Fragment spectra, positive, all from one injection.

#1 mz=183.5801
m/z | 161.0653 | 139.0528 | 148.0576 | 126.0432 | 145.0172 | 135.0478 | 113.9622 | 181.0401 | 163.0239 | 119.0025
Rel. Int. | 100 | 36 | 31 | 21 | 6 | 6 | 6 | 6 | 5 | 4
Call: No confident match or formula. RT 2.4 min.

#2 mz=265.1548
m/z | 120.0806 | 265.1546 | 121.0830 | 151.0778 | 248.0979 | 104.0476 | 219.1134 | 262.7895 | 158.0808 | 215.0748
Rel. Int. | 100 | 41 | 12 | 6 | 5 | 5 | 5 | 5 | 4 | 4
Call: C14H21N2O3+; most likely C14H20N2O3 as [M+H]+. No structure assigned. Class: Carboxylic acids and derivatives. RT 2.2 min.
Candidates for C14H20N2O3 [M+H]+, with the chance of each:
- Phenylalanylvaline, CC(C)C(NC(=O)C(N)Cc1ccccc1)C(=O)O 0.30
- not listed 0.70
Fragment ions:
- 120.0806 C8H10N+
- 158.0808 C7H12NO3+
- 219.1134 C12H15N2O2+ loss of C2H6O
- 265.1546 C14H21N2O3+ precursor

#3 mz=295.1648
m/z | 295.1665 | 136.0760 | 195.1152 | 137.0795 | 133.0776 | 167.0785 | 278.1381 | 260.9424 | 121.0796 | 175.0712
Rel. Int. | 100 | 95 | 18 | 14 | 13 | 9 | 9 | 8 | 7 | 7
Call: C15H23N2O4+; most likely C15H22N2O4 as [M+H]+. No structure assigned. Class: Carboxylic acids and derivatives. RT 2.3 min.
Fragment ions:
- 136.0760 C8H10NO+
- 175.0712 C6H11N2O4+
- 278.1381 C15H20NO4+ loss of NH3
- 295.1665 C15H23N2O4+ precursor

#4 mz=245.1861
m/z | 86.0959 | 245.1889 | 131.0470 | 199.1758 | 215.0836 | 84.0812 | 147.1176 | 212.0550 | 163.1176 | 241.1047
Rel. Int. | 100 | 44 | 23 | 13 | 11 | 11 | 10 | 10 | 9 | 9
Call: C12H25N2O3+; most likely C12H24N2O3 as [M+H]+. No structure assigned. Class: Carboxylic acids and derivatives. RT 2.4 min.
Candidates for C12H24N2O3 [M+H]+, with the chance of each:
- Leucylleucine, CC(C)CC(N)C(=O)NC(CC(C)C)C(=O)O 0.16
- H-Leu-Ile-OH, CCC(C)C(NC(=O)C(N)CC(C)C)C(=O)O 0.11
- H-Ile-Leu-OH, CCC(C)C(N)C(=O)NC(CC(C)C)C(=O)O 0.03
- not listed 0.70
Fragment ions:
- 84.0812 C5H10N+
- 86.0959 C5H12N+

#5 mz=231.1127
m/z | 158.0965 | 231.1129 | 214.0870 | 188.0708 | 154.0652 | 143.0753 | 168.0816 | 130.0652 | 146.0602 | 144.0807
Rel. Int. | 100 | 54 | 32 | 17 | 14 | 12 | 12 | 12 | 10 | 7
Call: [M+H]+ of C13H14N2O2. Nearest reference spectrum Tetrahydroharman-3-carboxylic acid, CC1NC(C(=O)O)Cc2c1[nH]c1ccccc21; the fit is partial, so an isomer is as likely. (Alkaloids and derivatives / Harmala alkaloids). RT 2.2 min.
Fragment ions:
- 130.0652 C9H8N+
- 144.0807 C10H10N+ loss of C3H5NO2
- 146.0602 C9H8NO+ loss of C4H7NO
- 154.0652 C11H8N+ loss of C2H7NO2
- 158.0965 C11H12N+ loss of C2H3NO2
- 188.0708 C11H10NO2+ loss of C2H5N
- 214.0870 C13H12NO2+ loss of NH3
- 231.1129 C13H15N2O2+ precursor

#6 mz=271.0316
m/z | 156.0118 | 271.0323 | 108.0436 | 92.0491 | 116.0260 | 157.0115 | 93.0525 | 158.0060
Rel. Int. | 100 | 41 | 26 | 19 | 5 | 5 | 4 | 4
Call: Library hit: sulfamethizole; C9H10N4O2S2; [M+H]+; Cc1nnc(NS(=O)(=O)c2ccc(N)cc2)s1. (Benzene and substituted derivatives). RT 2.5 min.
Fragment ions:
- 92.0491 C6H6N+
- 108.0436 C6H6NO+
- 156.0118 C6H6NO2S+
- 271.0323 C9H11N4O2S2+ precursor

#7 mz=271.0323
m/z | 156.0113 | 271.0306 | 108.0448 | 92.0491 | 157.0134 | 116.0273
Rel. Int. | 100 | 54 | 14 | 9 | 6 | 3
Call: [M+H]+ of sulfamethizole (C9H10N4O2S2); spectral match. n1nc(NS(=O)(=O)c2ccc(N)cc2)sc1C. Class: Benzenoids / Benzene and substituted derivatives. RT 2.5 min.
Fragment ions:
- 92.0491 C6H6N+
- 108.0448 C6H6NO+
- 116.0273 C3H6N3S+
- 156.0113 C6H6NO2S+
- 271.0306 C9H11N4O2S2+ precursor

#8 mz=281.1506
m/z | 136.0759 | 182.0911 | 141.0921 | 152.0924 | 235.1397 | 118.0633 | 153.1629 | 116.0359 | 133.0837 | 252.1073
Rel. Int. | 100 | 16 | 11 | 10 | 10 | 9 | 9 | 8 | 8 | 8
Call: C14H21N2O4+; most likely C14H20N2O4 as [M+H]+. No structure assigned. Class: Carboxylic acids and derivatives. RT 1.3 min.
Fragment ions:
- 136.0759 C8H10NO+
- 152.0924 C5H14NO4+
- 153.1629 C11H21+

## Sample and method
Organism: Homo sapiens
Instrument: maXis
Study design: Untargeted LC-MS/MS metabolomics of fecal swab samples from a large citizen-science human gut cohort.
Material: feces
Extract: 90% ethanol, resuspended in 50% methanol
Data set: AmericanGut3K dataset
MassIVE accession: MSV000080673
